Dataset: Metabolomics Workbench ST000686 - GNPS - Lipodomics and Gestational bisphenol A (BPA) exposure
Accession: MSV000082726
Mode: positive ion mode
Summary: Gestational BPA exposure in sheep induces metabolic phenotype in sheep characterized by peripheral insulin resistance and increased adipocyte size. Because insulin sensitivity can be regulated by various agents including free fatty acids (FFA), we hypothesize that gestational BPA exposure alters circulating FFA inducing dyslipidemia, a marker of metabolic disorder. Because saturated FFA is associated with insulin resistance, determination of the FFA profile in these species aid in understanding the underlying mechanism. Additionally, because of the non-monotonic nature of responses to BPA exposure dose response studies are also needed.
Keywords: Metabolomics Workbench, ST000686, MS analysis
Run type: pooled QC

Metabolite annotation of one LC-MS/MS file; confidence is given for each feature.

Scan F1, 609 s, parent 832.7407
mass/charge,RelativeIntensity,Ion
533.456,5,C34H61O4+
535.471,5,C34H63O4+
547.470,5,C35H63O4+
559.471,6,C36H63O4+
561.486,4,C36H65O4+
563.501,4,C36H67O4+
565.517,7,C36H69O4+
575.501,19,C37H67O4+
577.519,5,C37H69O4+
589.514,4,C38H69O4+
603.530,19,C39H71O4+
773.503,5,
814.797,3,
832.736,100,precursor
ID: Lipid: TG 49:3 (C52H94O6, [M+NH4]+). Only the total of carbons and double bonds is known.

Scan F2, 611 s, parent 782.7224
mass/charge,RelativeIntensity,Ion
184.072,10,
481.423,7,C30H57O4+
495.438,5,C31H59O4+
509.454,45,C32H61O4+
523.470,29,C33H63O4+
537.485,28,C34H65O4+
551.503,10,C35H67O4+
565.518,4,C36H69O4+
577.506,1,
579.533,4,C37H71O4+
593.544,1,
599.500,2,
723.490,4,
782.719,100,precursor
ID: [M+NH4]+ of TG 45:0, C48H92O6 (rule-based lipid annotation).

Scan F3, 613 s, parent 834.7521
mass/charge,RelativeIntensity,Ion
184.072,1,
535.471,17,C34H63O4+
537.486,20,C34H65O4+
547.471,5,C35H63O4+
549.485,5,C35H65O4+
561.486,20,C36H65O4+
563.502,16,C36H67O4+
575.502,27,C37H67O4+
577.517,5,C37H69O4+
589.518,2,C38H69O4+
591.533,5,C38H71O4+
603.534,5,C39H71O4+
817.727,1,C52H97O6+ (NH3 lost)
834.753,100,precursor
ID: [M+NH4]+ of TG 49:2, C52H96O6 (rule-based lipid annotation).

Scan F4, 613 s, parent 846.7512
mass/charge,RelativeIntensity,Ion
261.221,1,C18H29O+
545.454,2,C35H61O4+
547.471,16,C35H63O4+
549.488,8,C35H65O4+
551.503,14,C35H67O4+
573.487,27,C37H65O4+
575.502,11,C37H67O4+
577.518,9,C37H69O4+
589.519,2,C38H69O4+
601.517,2,C39H69O4+
603.534,20,C39H71O4+
811.715,2,C53H95O5+ (H2O + NH3 lost)
829.724,6,C53H97O6+ (NH3 lost)
846.753,100,precursor
ID: triacylglycerol; TG 50:3; C53H96O6; [M+NH4]+. Only the total of carbons and double bonds is known.

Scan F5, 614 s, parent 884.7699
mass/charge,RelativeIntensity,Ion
563.501,16,C36H67O4+
565.515,6,C36H69O4+
575.501,4,C37H67O4+
580.830,2,
585.486,3,C38H65O4+
589.518,2,C38H69O4+
591.534,2,C38H71O4+
597.485,3,C39H65O4+
599.497,5,C39H67O4+
611.501,5,C40H67O4+
625.516,4,C41H69O4+
867.742,6,C56H99O6+ (NH3 lost)
877.722,12,
884.768,100,precursor
ID: triacylglycerol; TG 53:5; C56H98O6; [M+NH4]+.

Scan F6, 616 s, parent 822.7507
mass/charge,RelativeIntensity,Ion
521.455,2,
523.470,27,C33H63O4+
535.470,4,C34H63O4+
537.487,3,C34H65O4+
549.486,40,C35H65O4+
551.501,14,C35H67O4+
563.501,13,C36H67O4+
577.517,25,C37H69O4+
579.530,1,
591.533,2,C38H71O4+
605.547,1,
805.727,1,
822.752,100,precursor
ID: Level 3: TG 48:1 | C51H96O6 | [M+NH4]+.

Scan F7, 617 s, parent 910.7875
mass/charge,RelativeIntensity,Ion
327.287,1,C20H39O3+
339.287,1,C21H39O3+
563.499,2,C36H67O4+
565.516,2,C36H69O4+
589.516,12,C38H69O4+
591.532,11,C38H71O4+
601.516,2,C39H69O4+
611.501,4,C40H67O4+
613.516,2,C40H69O4+
623.501,5,C41H67O4+
625.516,4,C41H69O4+
637.518,1,C42H69O4+
893.758,7,C58H101O6+ (NH3 lost)
910.783,100,precursor
ID: triacylglycerol; TG 55:6; C58H100O6; [M+NH4]+. Only the total of carbons and double bonds is known.

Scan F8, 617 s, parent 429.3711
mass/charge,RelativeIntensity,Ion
81.073,3,
147.117,5,C11H15+
149.094,2,
163.109,8,
165.090,25,C10H13O2+
177.089,4,C11H13O2+
191.105,3,C12H15O2+
201.126,2,C14H17O+
205.121,2,C13H17O2+
215.142,2,C15H19O+
219.136,4,C14H19O2+
303.224,3,
411.363,2,C29H47O+ (H2O lost)
429.371,100,precursor
ID: Ion formula C29H49O2+; adduct and structure open.

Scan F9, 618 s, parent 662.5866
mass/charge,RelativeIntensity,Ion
147.116,2,
161.132,3,
293.206,3,
369.351,100,C27H45+
525.887,2,
662.585,18,precursor
ID: [M+NH4]+ of CE 18:4, C45H72O2 (rule-based lipid annotation).

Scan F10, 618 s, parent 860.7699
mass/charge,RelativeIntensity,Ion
559.470,2,C36H63O4+
561.485,15,C36H65O4+
563.501,16,C36H67O4+
565.516,6,C36H69O4+
573.484,8,C37H65O4+
575.500,11,C37H67O4+
577.515,2,C37H69O4+
587.501,11,C38H67O4+
589.517,6,C38H69O4+
591.531,2,C38H71O4+
601.516,9,C39H69O4+
603.532,28,C39H71O4+
843.742,4,C54H99O6+ (NH3 lost)
860.768,100,precursor
ID: triacylglycerol; TG 51:3; C54H98O6; [M+NH4]+. Only the total of carbons and double bonds is known.

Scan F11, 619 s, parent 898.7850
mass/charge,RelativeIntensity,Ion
287.235,2,C20H31O+
313.272,2,C19H37O3+
339.287,3,C21H39O3+
551.501,4,C35H67O4+
575.500,4,C37H67O4+
577.516,27,C37H69O4+
597.484,4,C39H65O4+
599.501,19,C39H67O4+
601.516,14,C39H69O4+
603.531,12,C39H71O4+
605.547,2,C39H73O4+
625.515,14,C41H69O4+
881.755,15,C57H101O6+ (NH3 lost)
898.781,100,precursor
ID: triacylglycerol; TG 54:5; C57H100O6; [M+NH4]+. Only the total of carbons and double bonds is known.

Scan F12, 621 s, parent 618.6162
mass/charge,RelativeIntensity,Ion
250.252,4,C17H32N+
252.266,3,C17H34N+
262.249,1,
264.267,38,C18H34N+
278.282,1,
282.278,7,C18H36NO+
354.369,1,
588.604,2,
600.605,7,C41H78NO+ (H2O lost)
618.617,100,precursor
ID: Head-group and chain ions give ceramide: Cer 18:1;O2/23:0, C41H81NO3, [M+H-H2O]+.

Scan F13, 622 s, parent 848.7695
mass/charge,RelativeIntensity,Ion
547.471,4,C35H63O4+
549.487,45,C35H65O4+
551.503,43,C35H67O4+
575.503,96,C37H67O4+
577.518,45,C37H69O4+
591.534,2,
603.534,9,C39H71O4+
605.552,2,
831.741,3,
848.769,100,precursor
ID: [M+NH4]+ of TG 50:2, C53H98O6 (rule-based lipid annotation). Sum composition; the individual chains are not resolved.

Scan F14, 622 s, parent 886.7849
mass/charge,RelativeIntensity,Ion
549.486,2,C35H65O4+
563.504,4,C36H67O4+
565.518,5,C36H69O4+
575.504,6,C37H67O4+
577.521,5,C37H69O4+
587.503,13,C38H67O4+
589.518,13,C38H69O4+
591.532,12,C38H71O4+
599.503,11,C39H67O4+
601.518,14,C39H69O4+
603.536,3,C39H71O4+
613.519,3,C40H69O4+
869.758,7,C56H101O6+ (NH3 lost)
886.784,100,precursor
ID: [M+NH4]+ of TG 53:4, C56H100O6 (rule-based lipid annotation). Sum composition; the individual chains are not resolved.

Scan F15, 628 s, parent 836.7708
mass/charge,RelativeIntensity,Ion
184.072,2,
369.350,1,
535.470,5,C34H63O4+
537.486,32,C34H65O4+
549.486,10,C35H65O4+
551.502,10,C35H67O4+
563.501,45,C36H67O4+
565.517,11,C36H69O4+
577.517,29,C37H69O4+
579.532,6,C37H71O4+
591.535,3,C38H71O4+
593.546,1,
819.744,1,
836.768,100,precursor
ID: Level 3: TG 49:1 | C52H98O6 | [M+NH4]+. Only the total of carbons and double bonds is known.

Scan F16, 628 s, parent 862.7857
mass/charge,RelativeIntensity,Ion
561.485,6,C36H65O4+
563.502,48,C36H67O4+
565.518,20,C36H69O4+
575.502,24,C37H67O4+
577.518,21,C37H69O4+
589.518,34,C38H69O4+
591.533,10,C38H71O4+
603.533,20,C39H71O4+
605.549,1,
845.758,2,C54H101O6+ (NH3 lost)
862.785,100,precursor
ID: Lipid: TG 51:2 (C54H100O6, [M+NH4]+). Only the total of carbons and double bonds is known.

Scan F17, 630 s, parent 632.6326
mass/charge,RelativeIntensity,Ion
252.268,4,C17H34N+
263.257,1,
264.266,41,C18H34N+
265.266,2,
266.278,2,
278.285,4,C19H36N+
282.277,6,C18H36NO+
296.293,1,
368.391,2,
602.618,4,C41H80NO+ (CH2O lost)
614.623,11,C42H80NO+ (H2O lost)
632.630,100,precursor
ID: ceramide; Cer 18:1;O2/24:0; C42H83NO3; [M+H-H2O]+.

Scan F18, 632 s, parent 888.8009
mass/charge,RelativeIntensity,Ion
339.288,1,
575.501,2,C37H67O4+
577.516,2,C37H69O4+
587.501,5,C38H67O4+
589.517,34,C38H69O4+
591.532,25,C38H71O4+
593.548,2,C38H73O4+
601.517,23,C39H69O4+
603.533,18,C39H71O4+
605.546,1,
615.531,2,C40H71O4+
870.862,2,
871.774,4,C56H103O6+ (NH3 lost)
888.799,100,precursor
ID: [M+NH4]+ of TG 53:3, C56H102O6 (rule-based lipid annotation). Only the total of carbons and double bonds is known.

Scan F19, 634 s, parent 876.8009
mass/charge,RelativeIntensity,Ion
265.252,3,
575.503,12,C37H67O4+
577.518,100,C37H69O4+
579.533,9,C37H71O4+
589.518,3,
603.533,72,C39H71O4+
605.548,5,C39H73O4+
859.773,5,C55H103O6+ (NH3 lost)
876.799,67,precursor
ID: Lipid: TG 52:2 (C55H102O6, [M+NH4]+). Only the total of carbons and double bonds is known.

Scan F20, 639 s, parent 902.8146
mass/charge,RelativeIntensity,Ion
265.252,2,
339.288,2,
601.518,46,C39H69O4+
603.533,100,C39H71O4+
605.548,39,C39H73O4+
885.788,9,C57H105O6+ (NH3 lost)
902.815,95,precursor
ID: triacylglycerol; TG 54:3; C57H104O6; [M+NH4]+.

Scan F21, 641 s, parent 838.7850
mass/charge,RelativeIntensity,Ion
537.486,33,C34H65O4+
551.502,20,C35H67O4+
565.517,48,C36H69O4+
579.533,28,C37H71O4+
593.551,2,
838.784,100,precursor
ID: [M+NH4]+ of TG 49:0, C52H100O6 (rule-based lipid annotation). Sum composition; the individual chains are not resolved.

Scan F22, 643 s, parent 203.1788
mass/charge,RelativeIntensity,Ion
67.056,5,
79.056,6,
81.071,4,C6H9+ (C9H14 lost)
93.070,6,C7H9+ (C8H14 lost)
95.086,10,C7H11+ (C8H12 lost)
105.070,5,C8H9+ (C7H14 lost)
107.086,9,C8H11+ (C7H12 lost)
109.101,8,C8H13+ (C7H10 lost)
119.084,8,C9H11+ (C6H12 lost)
121.102,15,C9H13+ (C6H10 lost)
133.101,8,C10H13+ (C5H10 lost)
135.115,4,C10H15+ (C5H8 lost)
147.116,22,C11H15+ (C4H8 lost)
203.179,100,precursor
ID: Ion formula C15H23+; adduct and structure open.

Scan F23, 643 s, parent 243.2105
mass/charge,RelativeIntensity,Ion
81.070,4,C6H9+ (C12H18 lost)
91.055,5,C7H7+ (C11H20 lost)
95.086,4,C7H11+ (C11H16 lost)
105.070,6,C8H9+ (C10H18 lost)
119.085,6,C9H11+ (C9H16 lost)
121.101,4,C9H13+ (C9H14 lost)
133.101,8,C10H13+ (C8H14 lost)
135.116,10,C10H15+ (C8H12 lost)
147.116,14,C11H15+ (C7H12 lost)
149.132,4,C11H17+ (C7H10 lost)
161.132,14,C12H17+ (C6H10 lost)
173.132,4,C13H17+ (C5H10 lost)
187.149,7,C14H19+ (C4H8 lost)
243.210,100,precursor
ID: Ion formula C18H27+; adduct and structure open.

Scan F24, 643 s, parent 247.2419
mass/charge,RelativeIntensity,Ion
79.055,7,C6H7+ (C12H24 lost)
93.071,8,C7H9+ (C11H22 lost)
95.085,10,C7H11+ (C11H20 lost)
107.086,9,C8H11+ (C10H20 lost)
121.101,12,C9H13+ (C9H18 lost)
127.955,14,
135.116,37,C10H15+ (C8H16 lost)
149.131,13,C11H17+ (C7H14 lost)
163.147,10,C12H19+ (C6H12 lost)
169.966,16,
186.992,8,
187.977,7,
191.178,8,C14H23+ (C4H8 lost)
247.241,100,precursor
ID: Ion formula C18H31+; adduct and structure open.

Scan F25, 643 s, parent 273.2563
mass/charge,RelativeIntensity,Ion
81.072,8,
95.085,6,C7H11+ (C13H22 lost)
105.071,5,C8H9+ (C12H24 lost)
107.085,6,C8H11+ (C12H22 lost)
119.085,14,C9H11+ (C11H22 lost)
121.102,9,C9H13+ (C11H20 lost)
133.100,16,C10H13+ (C10H20 lost)
135.120,6,
147.117,14,C11H15+ (C9H18 lost)
161.132,10,C12H17+ (C8H16 lost)
177.162,6,C13H21+ (C7H12 lost)
189.163,9,C14H21+ (C6H12 lost)
217.195,10,C16H25+ (C4H8 lost)
273.257,100,precursor
ID: Ion formula C20H33+; adduct and structure open.

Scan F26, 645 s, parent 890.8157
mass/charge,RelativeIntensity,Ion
265.251,1,
369.353,1,
575.500,2,C37H67O4+
577.517,4,C37H69O4+
589.518,17,C38H69O4+
591.534,45,C38H71O4+
593.549,11,C38H73O4+
603.534,26,C39H71O4+
605.548,14,C39H73O4+
606.617,1,
617.549,3,C40H73O4+
872.880,2,
873.795,1,
890.814,100,precursor
ID: [M+NH4]+ of TG 53:2, C56H104O6 (rule-based lipid annotation). Only the total of carbons and double bonds is known.

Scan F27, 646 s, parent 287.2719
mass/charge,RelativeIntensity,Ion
93.070,6,C7H9+ (C14H26 lost)
95.086,7,C7H11+ (C14H24 lost)
105.070,5,C8H9+ (C13H26 lost)
119.086,7,C9H11+ (C12H24 lost)
121.101,5,C9H13+ (C12H22 lost)
133.101,11,C10H13+ (C11H22 lost)
135.116,10,C10H15+ (C11H20 lost)
147.115,8,
161.132,6,C12H17+ (C9H18 lost)
175.147,10,C13H19+ (C8H16 lost)
203.179,10,C15H23+ (C6H12 lost)
231.208,5,C17H27+ (C4H8 lost)
269.225,6,
287.273,100,precursor
ID: Ion formula C21H35+; adduct and structure open.

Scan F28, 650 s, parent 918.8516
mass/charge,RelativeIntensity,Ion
589.516,3,C38H69O4+
591.532,2,C38H71O4+
603.533,18,C39H71O4+
605.548,3,C39H73O4+
614.893,2,
617.547,6,C40H73O4+
619.564,27,C40H75O4+
621.580,6,C40H77O4+
631.564,3,C41H75O4+
633.577,3,C41H77O4+
634.645,1,C42H84NO2+
897.786,5,
900.900,2,
918.845,100,precursor
ID: Lipid: TG 55:2 (C58H108O6, [M+NH4]+).

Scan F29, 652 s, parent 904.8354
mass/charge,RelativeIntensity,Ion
579.531,5,C37H71O4+
603.533,53,C39H71O4+
605.548,61,C39H73O4+
607.564,12,C39H75O4+
631.564,2,
887.806,2,
904.830,100,precursor
ID: Lipid: TG 54:2 (C57H106O6, [M+NH4]+). Only the total of carbons and double bonds is known.

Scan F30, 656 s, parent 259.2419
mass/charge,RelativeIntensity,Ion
91.055,5,C7H7+ (C12H24 lost)
95.086,5,C7H11+ (C12H20 lost)
98.975,5,
105.070,10,C8H9+ (C11H22 lost)
119.085,14,C9H11+ (C10H20 lost)
121.101,4,C9H13+ (C10H18 lost)
133.101,14,C10H13+ (C9H18 lost)
147.116,23,C11H15+ (C8H16 lost)
161.132,11,C12H17+ (C7H14 lost)
175.146,7,C13H19+ (C6H12 lost)
177.162,5,C13H21+ (C6H10 lost)
189.162,5,C14H21+ (C5H10 lost)
203.178,10,C15H23+ (C4H8 lost)
259.241,100,precursor
ID: Ion formula C19H31+; adduct and structure open.

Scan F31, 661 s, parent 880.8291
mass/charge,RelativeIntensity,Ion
579.533,100,C37H71O4+
593.548,3,
607.565,40,C39H75O4+
880.831,90,precursor
ID: Ion C55H110NO6+, likely [M+NH4]+ of C55H106O6; structure open.

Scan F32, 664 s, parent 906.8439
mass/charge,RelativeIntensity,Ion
577.517,3,C37H69O4+
579.534,2,
605.548,64,C39H73O4+
607.564,32,C39H75O4+
633.580,4,C41H77O4+
906.846,100,precursor
ID: Lipid: TG 54:1 (C57H108O6, [M+NH4]+). Sum composition; the individual chains are not resolved.

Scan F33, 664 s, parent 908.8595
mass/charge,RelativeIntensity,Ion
579.533,33,C37H71O4+
593.549,1,C38H73O4+
605.548,2,
606.552,6,
607.563,36,C39H75O4+
608.568,3,
609.569,3,
621.578,1,
635.595,22,C41H79O4+
908.860,100,precursor
ID: triacylglycerol; TG 54:0; C57H110O6; [M+NH4]+. Only the total of carbons and double bonds is known.
